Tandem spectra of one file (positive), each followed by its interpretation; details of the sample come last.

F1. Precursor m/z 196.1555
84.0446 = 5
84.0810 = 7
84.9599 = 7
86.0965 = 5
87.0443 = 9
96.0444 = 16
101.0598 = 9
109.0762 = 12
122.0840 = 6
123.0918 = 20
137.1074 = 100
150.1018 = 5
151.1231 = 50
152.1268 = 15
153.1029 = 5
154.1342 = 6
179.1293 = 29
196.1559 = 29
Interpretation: Ion C9H18N5+, likely [M+H]+ of C9H17N5; structure open. tR 0.3 min.
Assigned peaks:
84.0810 C5H10N+ loss of C4H8N4
86.0965 C5H12N+ loss of C4H6N4
109.0762 C6H9N2+ loss of C3H9N3
123.0918 C7H11N2+ loss of C2H7N3
137.1074 C8H13N2+ loss of CH5N3
150.1018 C8H12N3+ loss of CH6N2
154.1342 C8H16N3+ loss of CH2N2
179.1293 C9H15N4+ loss of NH3
196.1559 C9H18N5+ precursor

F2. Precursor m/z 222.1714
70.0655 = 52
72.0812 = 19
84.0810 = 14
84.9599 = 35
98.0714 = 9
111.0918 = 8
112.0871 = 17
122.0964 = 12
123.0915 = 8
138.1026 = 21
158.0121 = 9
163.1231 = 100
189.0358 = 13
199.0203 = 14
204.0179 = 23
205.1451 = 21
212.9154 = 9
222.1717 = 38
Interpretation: The ion is C11H20N5+. tR 0.3 min.
Assigned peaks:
70.0655 C4H8N+ loss of C7H12N4
72.0812 C4H10N+ loss of C7H10N4
84.0810 C5H10N+ loss of C6H10N4
98.0714 C4H8N3+ loss of C7H12N2
111.0918 C6H11N2+ loss of C5H9N3
112.0871 C5H10N3+ loss of C6H10N2
122.0964 C8H12N+ loss of C3H8N4
123.0915 C7H11N2+ loss of C4H9N3
138.1026 C7H12N3+ loss of C4H8N2
163.1231 C10H15N2+ loss of CH5N3
205.1451 C11H17N4+ loss of NH3
222.1717 C11H20N5+ precursor

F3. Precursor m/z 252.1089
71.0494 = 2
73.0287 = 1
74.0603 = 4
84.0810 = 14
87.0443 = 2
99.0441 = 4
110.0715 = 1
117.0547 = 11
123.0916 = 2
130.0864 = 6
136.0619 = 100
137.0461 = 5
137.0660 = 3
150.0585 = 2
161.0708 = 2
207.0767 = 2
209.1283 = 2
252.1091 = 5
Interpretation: Level 3: C10H13N5O3 | [M+H]+ | Deoxyadenosine or isomer | Nc1ncnc2c1ncn2C1CC(O)C(CO)O1. (Nucleosides, nucleotides, and analogues / Purine nucleosides). tR 0.4 min.
Assigned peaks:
71.0494 C4H7O+ loss of C6H7N5O2
73.0287 C3H5O2+ loss of C7H9N5O
99.0441 C5H7O2+ loss of C5H7N5O
117.0547 C5H9O3+ loss of C5H5N5
136.0619 C5H6N5+ loss of C5H8O3
252.1091 C10H14N5O3+ precursor

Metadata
Species: Rattus norvegicus
Acquired on: Q Exactive
Preparation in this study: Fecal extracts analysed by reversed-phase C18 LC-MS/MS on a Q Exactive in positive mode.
Treatment: control diet
Material: feces
Setting: normal light-dark cycle
Dataset: ONR Primary - Rat - fecal
Tags: ONR, Stool, metabolomics, sleep, GNPS
